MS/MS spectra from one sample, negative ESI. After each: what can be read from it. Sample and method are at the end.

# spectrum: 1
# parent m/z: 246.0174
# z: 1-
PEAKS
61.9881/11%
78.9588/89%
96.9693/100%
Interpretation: Ion formula C8H9NO6P-; adduct and structure open. RT 123 s. CE 35.
Peak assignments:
  78.9588 O3P- loss of C8H9NO3
  96.9693 H2O4P- loss of C8H7NO2

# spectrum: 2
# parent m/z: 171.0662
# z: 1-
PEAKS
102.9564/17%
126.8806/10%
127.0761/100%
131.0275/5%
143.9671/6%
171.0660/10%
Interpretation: C8H11O4-; most likely C8H12O4 as [M-H]-. No structure assigned. RT 475 s. CE 35.
Peak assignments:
  127.0761 C7H11O2- loss of CO2
  171.0660 C8H11O4- precursor
Ranked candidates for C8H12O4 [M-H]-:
  1,4-Cyclohexanedicarboxylic acid, O=C(O)C1CCC(C(=O)O)CC1: 0.20
  cyclohexane-1,1-dicarboxylic acid, O=C(O)C1(C(=O)O)CCCCC1: 0.07
  1,2-Cyclohexanedicarboxylic acid, O=C(O)C1CCCCC1C(=O)O: 0.06
  1,3-Cyclohexanedicarboxylic acid, O=C(O)C1CCCC(C(=O)O)C1: 0.05
  none of these: 0.62

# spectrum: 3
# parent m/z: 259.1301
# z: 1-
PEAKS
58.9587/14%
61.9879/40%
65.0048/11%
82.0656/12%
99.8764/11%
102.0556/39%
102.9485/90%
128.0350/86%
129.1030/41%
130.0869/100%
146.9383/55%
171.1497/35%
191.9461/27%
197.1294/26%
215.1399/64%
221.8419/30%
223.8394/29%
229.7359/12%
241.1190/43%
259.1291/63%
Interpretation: Ion formula C11H19N2O5-; adduct and structure open. RT 287 s. CE 35.
Peak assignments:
  82.0656 C5H8N- loss of C6H11NO5
  102.0556 C4H8NO2- loss of C7H11NO3
  128.0350 C5H6NO3- loss of C6H13NO2
  129.1030 C6H13N2O- loss of C5H6O4
  130.0869 C6H12NO2- loss of C5H7NO3
  171.1497 C9H19N2O- loss of C2O4
  197.1294 C10H17N2O2- loss of CH2O3
  215.1399 C10H19N2O3- loss of CO2
  241.1190 C11H17N2O4- loss of H2O
  259.1291 C11H19N2O5- precursor

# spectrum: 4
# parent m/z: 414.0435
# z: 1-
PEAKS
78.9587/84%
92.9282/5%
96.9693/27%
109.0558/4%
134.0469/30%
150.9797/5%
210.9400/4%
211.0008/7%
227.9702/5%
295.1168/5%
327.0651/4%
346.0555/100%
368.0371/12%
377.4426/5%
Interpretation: Ion formula C11H14N5NaO9P-; adduct and structure open. This ion alone may not settle the call. RT 75 s. CE 35.
Peak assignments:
  78.9587 O3P-
  96.9693 H2O4P-
  210.9400 C2N2O8P-
  346.0555 C10H13N5O7P- loss of CHNaO2
  368.0371 C10H12N5NaO7P- loss of CH2O2

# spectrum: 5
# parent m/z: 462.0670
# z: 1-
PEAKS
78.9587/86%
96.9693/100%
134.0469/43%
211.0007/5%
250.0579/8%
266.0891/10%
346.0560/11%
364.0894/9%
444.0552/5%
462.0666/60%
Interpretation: N(6)-(1,2-dicarboxyethyl)-AMP, O=C(O)CC(Nc1ncnc2c1ncn2C1OC(COP(=O)(O)O)C(O)C1O)C(=O)O; C14H18N5O11P, [M-H]-. No standard was run. Class: Purine nucleotides. RT 254 s. CE 35.
Peak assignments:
  78.9587 O3P- metaphosphate
  96.9693 H2O4P- dihydrogen phosphate
  134.0469 C5H4N5- deprotonated adenine
  211.0007 C5H8O7P- (*C1OC(COP(=O)(O)O)C(O)C1O)
  250.0579 C9H8N5O4- (*n1cnc2c(NC(CC(=O)O)C(=O)O)ncnc21)
  266.0891 C10H12N5O4- loss of C4H5O7P
  346.0560 C10H13N5O7P- (*Nc1ncnc2c1ncn2C1OC(COP(=O)(O)O)C(O)C1O)
  364.0894 C14H14N5O7- (*CC1OC(n2cnc3c(NC(CC(=O)O)C(=O)O)ncnc32)C(O)C1O)
  444.0552 C14H15N5O10P- loss of H2O
  462.0666 C14H17N5O11P- precursor
Ranked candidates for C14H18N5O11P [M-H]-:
  N(6)-(1,2-dicarboxyethyl)-AMP, O=C(O)CC(Nc1ncnc2c1ncn2C1OC(COP(=O)(O)O)C(O)C1O)C(=O)O: 0.93
  none of these: 0.07

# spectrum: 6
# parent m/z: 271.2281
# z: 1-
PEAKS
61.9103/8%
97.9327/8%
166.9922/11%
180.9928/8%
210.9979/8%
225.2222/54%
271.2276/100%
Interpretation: Ion formula C16H31O3-; adduct and structure open. Class: Fatty Acyls. RT 680 s. CE 35.
Peak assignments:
  225.2222 C15H29O- loss of CH2O2
  271.2276 C16H31O3- precursor

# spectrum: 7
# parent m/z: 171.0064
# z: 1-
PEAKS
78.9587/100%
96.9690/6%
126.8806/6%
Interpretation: Ion formula C3H8O6P-; adduct and structure open. RT 46 s. CE 35.
Peak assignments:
  78.9587 O3P- loss of C3H8O3
  96.9690 H2O4P- loss of C3H6O2

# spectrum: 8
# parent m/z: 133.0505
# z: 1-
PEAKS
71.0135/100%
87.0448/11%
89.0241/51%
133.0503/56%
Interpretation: Ion formula C5H9O4-; adduct and structure open. RT 177 s. CE 35.
Peak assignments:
  71.0135 C3H3O2- loss of C2H6O2
  87.0448 C4H7O2- loss of CH2O2
  89.0241 C3H5O3- loss of C2H4O
  133.0503 C5H9O4- precursor

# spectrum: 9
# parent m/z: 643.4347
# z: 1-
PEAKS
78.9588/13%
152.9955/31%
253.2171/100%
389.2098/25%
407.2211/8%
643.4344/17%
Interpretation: Level 3: PA 16:1_16:1 | C35H65O8P | [M-H]-. RT 668 s. CE 35.
Peak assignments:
  78.9588 O3P-
  152.9955 C3H6O5P-
  253.2171 C16H29O2-
  389.2098 C19H34O6P-
  643.4344 C35H64O8P- precursor

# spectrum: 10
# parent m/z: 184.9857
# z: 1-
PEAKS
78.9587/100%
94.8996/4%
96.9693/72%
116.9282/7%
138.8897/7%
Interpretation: C3H6O7P-; most likely C3H7O7P as [M-H]-. No structure assigned. RT 49 s. CE 35.
Peak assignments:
  78.9587 O3P- loss of C3H6O4
  96.9693 H2O4P- loss of C3H4O3
Ranked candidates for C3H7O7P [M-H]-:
  2-phosphoglyceric acid, O=C(O)C(CO)OP(=O)(O)O: 0.34
  3-phosphoglyceric acid, O=C(O)C(O)COP(=O)(O)O: 0.30
  phosphono 2,3-dihydroxypropanoate, O=C(OP(=O)(O)O)C(O)CO: 0.04
  none of these: 0.32

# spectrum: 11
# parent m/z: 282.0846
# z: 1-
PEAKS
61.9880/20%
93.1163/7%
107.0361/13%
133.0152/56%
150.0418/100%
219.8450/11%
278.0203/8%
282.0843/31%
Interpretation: Ion formula C10H12N5O5-; adduct and structure open. RT 215 s. CE 35.
Peak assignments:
  107.0361 C4H3N4- loss of C6H9NO5
  150.0418 C5H4N5O- loss of C5H8O4
  282.0843 C10H12N5O5- precursor

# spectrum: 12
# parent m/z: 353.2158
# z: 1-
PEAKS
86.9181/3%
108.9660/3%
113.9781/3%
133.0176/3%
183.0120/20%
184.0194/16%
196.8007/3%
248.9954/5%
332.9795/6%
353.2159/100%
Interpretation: C20H33O3S-; most likely C20H34O3S as [M-H]-. No structure assigned. RT 597 s. CE 35.
Peak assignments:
  113.9781 C4H2O2S-•
  183.0120 C8H7O3S- loss of C12H26
  184.0194 C8H8O3S-•
  353.2159 C20H33O3S- precursor
Ranked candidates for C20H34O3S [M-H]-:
  4-tetradecan-2-ylbenzenesulfonic acid, CCCCCCCCCCCCC(C)c1ccc(S(=O)(=O)O)cc1: 0.17
  4-tetradecan-3-ylbenzenesulfonic acid, CCCCCCCCCCCC(CC)c1ccc(S(=O)(=O)O)cc1: 0.08
  4-tetradecan-6-ylbenzenesulfonic acid, CCCCCCCCC(CCCCC)c1ccc(S(=O)(=O)O)cc1: 0.08
  4-tetradecan-4-ylbenzenesulfonic acid, CCCCCCCCCCC(CCC)c1ccc(S(=O)(=O)O)cc1: 0.04
  4-tetradecylbenzenesulfonic acid, CCCCCCCCCCCCCCc1ccc(S(=O)(=O)O)cc1: 0.04
  none of these: 0.59

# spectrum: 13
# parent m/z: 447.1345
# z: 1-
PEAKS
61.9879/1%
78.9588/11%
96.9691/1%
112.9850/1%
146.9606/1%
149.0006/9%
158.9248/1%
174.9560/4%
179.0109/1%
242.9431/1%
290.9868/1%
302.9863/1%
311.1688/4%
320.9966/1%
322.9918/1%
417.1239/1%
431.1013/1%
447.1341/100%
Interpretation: Level 4: C19H29O8P2-. RT 578 s. CE 35.
Peak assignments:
  78.9588 O3P-
  96.9691 H2O4P-
  149.0006 C4H6O4P-
  174.9560 CH5O6P2-
  179.0109 C5H8O5P-
  417.1239 C18H27O7P2- loss of CH2O
  431.1013 C18H25O8P2- loss of CH4
  447.1341 C19H29O8P2- precursor

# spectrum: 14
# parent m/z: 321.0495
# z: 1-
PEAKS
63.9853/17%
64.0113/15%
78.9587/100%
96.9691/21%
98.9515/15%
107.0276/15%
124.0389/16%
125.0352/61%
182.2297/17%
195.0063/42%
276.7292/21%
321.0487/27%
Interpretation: Ion formula C10H14N2O8P-; adduct and structure open. RT 178 s. CE 35.
Peak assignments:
  78.9587 O3P-
  96.9691 H2O4P-
  125.0352 C5H5N2O2- loss of C5H9O6P
  195.0063 C5H8O6P- loss of C5H6N2O2
  321.0487 C10H14N2O8P- precursor

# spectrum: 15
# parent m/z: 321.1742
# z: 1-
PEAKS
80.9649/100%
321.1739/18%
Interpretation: Ion formula C15H29O5S-; adduct and structure open. RT 643 s. CE 35.
Peak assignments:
  80.9649 HO3S-
  321.1739 C15H29O5S- precursor

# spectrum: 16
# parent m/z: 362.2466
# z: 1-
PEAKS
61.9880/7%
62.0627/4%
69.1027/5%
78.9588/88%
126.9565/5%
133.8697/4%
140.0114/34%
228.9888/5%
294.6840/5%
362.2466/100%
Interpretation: Ion formula C18H37NO4P-; adduct and structure open. RT 650 s. CE 35.
Peak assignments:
  78.9588 O3P-
  140.0114 C2H7NO4P-
  362.2466 C18H37NO4P- precursor

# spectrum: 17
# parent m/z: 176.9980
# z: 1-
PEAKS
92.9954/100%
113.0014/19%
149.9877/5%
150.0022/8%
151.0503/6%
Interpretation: Ion formula C4H2F5O2-; adduct and structure open. RT 686 s. CE 35.
Peak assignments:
  92.9954 C3F3- loss of CH2F2O2
  113.0014 C3HF4- loss of CHFO2

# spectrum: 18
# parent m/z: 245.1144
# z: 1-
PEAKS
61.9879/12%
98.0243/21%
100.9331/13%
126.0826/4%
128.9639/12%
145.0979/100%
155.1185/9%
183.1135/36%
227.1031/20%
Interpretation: Ion formula C10H17N2O5-; adduct and structure open. RT 65 s. CE 35.
Peak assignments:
  98.0243 C4H4NO2- loss of C6H13NO3
  145.0979 C6H13N2O2- loss of C4H4O3
  155.1185 C8H15N2O- loss of C2H2O4
  183.1135 C9H15N2O2- loss of CH2O3
  227.1031 C10H15N2O4- loss of H2O

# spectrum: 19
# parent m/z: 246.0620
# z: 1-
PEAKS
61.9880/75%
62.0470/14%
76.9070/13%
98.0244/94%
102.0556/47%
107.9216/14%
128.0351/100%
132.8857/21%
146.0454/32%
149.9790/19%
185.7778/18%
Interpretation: Ion formula C9H12NO7-; adduct and structure open. RT 187 s. CE 35.
Peak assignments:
  98.0244 C4H4NO2- loss of C5H8O5
  102.0556 C4H8NO2- loss of C5H4O5
  128.0351 C5H6NO3- loss of C4H6O4
  146.0454 C5H8NO4- loss of C4H4O3

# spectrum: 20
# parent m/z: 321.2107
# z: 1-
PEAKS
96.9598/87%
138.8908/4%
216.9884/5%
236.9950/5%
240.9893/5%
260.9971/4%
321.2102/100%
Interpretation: C16H33O4S-; most likely C16H34O4S as [M-H]-. No structure assigned. RT 563 s. CE 35.
Peak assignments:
  96.9598 HO4S-
  321.2102 C16H33O4S- precursor
Ranked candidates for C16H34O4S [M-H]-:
  Hexadecyl sulfate, CCCCCCCCCCCCCCCCOS(=O)(=O)O: 0.08
  2-hexyldecyl hydrogen sulfate, CCCCCCCCC(CCCCCC)COS(=O)(=O)O: 0.08
  none of these: 0.84

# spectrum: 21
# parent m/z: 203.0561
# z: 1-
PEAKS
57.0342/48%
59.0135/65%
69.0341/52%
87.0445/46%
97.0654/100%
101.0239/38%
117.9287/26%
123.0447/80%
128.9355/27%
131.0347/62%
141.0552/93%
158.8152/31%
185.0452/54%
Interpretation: C8H11O6-; most likely C8H12O6 as [M-H]-. No structure assigned. RT 246 s. CE 35.
Peak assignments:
  57.0342 C3H5O- loss of C5H6O5
  59.0135 C2H3O2- loss of C6H8O4
  69.0341 C4H5O- loss of C4H6O5
  87.0445 C4H7O2- loss of C4H4O4
  97.0654 C6H9O- loss of C2H2O5
  101.0239 C4H5O3- loss of C4H6O3
  123.0447 C7H7O2- loss of CH4O4
  131.0347 C5H7O4- loss of C3H4O2
  141.0552 C7H9O3- loss of CH2O3
  185.0452 C8H9O5- loss of H2O
Ranked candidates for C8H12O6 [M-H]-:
  pentane-1,3,5-tricarboxylic acid, O=C(O)CCC(CCC(=O)O)C(=O)O: 0.11
  none of these: 0.89

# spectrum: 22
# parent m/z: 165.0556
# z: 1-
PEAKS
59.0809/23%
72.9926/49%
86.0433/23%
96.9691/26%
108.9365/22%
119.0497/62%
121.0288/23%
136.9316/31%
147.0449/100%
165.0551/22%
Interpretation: Ion formula C9H9O3-; adduct and structure open. Class: Phenylpropanoic acids. RT 454 s. CE 35.
Peak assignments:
  72.9926 C2HO3- loss of C7H8
  119.0497 C8H7O- loss of CH2O2
  121.0288 C7H5O2- loss of C2H4O
  147.0449 C9H7O2- loss of H2O
  165.0551 C9H9O3- precursor

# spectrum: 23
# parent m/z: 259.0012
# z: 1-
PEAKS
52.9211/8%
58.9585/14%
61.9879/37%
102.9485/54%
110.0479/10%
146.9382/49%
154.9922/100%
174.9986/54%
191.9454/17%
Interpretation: Unassigned. RT 496 s. CE 35.

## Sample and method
Sample origin: Vibrio cholerae
Instrument: Thermo Fusion Orbitrap
Material: bacterial cells
Method: rp neg
Strain: N16961 background
Sample: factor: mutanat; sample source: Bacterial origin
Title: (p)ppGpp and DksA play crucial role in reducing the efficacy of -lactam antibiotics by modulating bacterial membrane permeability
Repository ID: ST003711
